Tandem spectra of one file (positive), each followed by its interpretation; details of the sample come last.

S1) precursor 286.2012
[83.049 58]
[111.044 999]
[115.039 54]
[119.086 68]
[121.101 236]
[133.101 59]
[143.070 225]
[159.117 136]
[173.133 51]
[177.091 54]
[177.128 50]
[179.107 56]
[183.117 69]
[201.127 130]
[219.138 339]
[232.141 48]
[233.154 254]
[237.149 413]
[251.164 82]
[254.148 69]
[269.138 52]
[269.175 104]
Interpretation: Composition C15H28NO4+; not identified further. Estimated probability 1.00. Observed at 1046 s.
Annotated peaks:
- 83.049 C5H7O+
- 111.044 C6H7O2+
- 115.039 C5H7O3+
- 119.086 C9H11+
- 121.101 C9H13+
- 133.101 C10H13+
- 143.070 C7H11O3+
- 159.117 C12H15+
- 173.133 C13H17+
- 177.128 C12H17O+
- 183.117 C14H15+
- 201.127 C14H17O+
- 219.138 C14H19O2+
- 233.154 C15H21O2+
- 237.149 C14H21O3+
- 251.164 C15H23O3+
- 269.175 C15H25O4+

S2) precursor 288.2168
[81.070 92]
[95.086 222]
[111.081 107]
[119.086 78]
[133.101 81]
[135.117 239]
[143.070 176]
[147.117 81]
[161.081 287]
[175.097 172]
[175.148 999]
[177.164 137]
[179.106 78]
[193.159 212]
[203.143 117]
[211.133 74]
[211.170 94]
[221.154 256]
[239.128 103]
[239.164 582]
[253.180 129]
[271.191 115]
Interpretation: Composition C15H30NO4+; not identified further. Estimated probability 1.00. Observed at 1041 s.
Annotated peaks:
- 81.070 C6H9+
- 95.086 C7H11+
- 111.081 C7H11O+
- 119.086 C9H11+
- 133.101 C10H13+
- 135.117 C10H15+
- 143.070 C7H11O3+
- 147.117 C11H15+
- 161.081 C7H13O4+
- 175.097 C8H15O4+
- 175.148 C13H19+
- 177.164 C13H21+
- 193.159 C13H21O+
- 203.143 C14H19O+
- 211.133 C12H19O3+
- 211.170 C13H23O2+
- 221.154 C14H21O2+
- 239.164 C14H23O3+
- 253.180 C15H25O3+
- 271.191 C15H27O4+

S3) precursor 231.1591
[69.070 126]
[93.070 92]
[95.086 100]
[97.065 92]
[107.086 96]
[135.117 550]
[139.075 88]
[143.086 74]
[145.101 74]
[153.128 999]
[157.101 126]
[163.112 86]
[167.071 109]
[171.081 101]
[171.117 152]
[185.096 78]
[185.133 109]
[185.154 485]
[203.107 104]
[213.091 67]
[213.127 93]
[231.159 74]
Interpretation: Ion C12H23O4+, likely [M+H]+ of C12H22O4; structure open. Estimated probability 0.95. Observed at 1047 s.
Annotated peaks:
- 69.070 C5H9+
- 93.070 C7H9+
- 95.086 C7H11+
- 97.065 C6H9O+
- 107.086 C8H11+
- 135.117 C10H15+
- 143.086 C11H11+
- 145.101 C11H13+
- 153.128 C10H17O+
- 163.112 C11H15O+
- 185.154 C11H21O2+
- 231.159 C12H23O4+ (precursor)

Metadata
Source given for the study: environmental samples
Study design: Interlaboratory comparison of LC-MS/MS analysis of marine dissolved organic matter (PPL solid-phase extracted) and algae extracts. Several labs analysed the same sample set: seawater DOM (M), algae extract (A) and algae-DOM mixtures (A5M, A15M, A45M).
Method: laboratory 24
Material: algae extract 15% in marine DOM
Extract: PPL solid-phase extraction
Study: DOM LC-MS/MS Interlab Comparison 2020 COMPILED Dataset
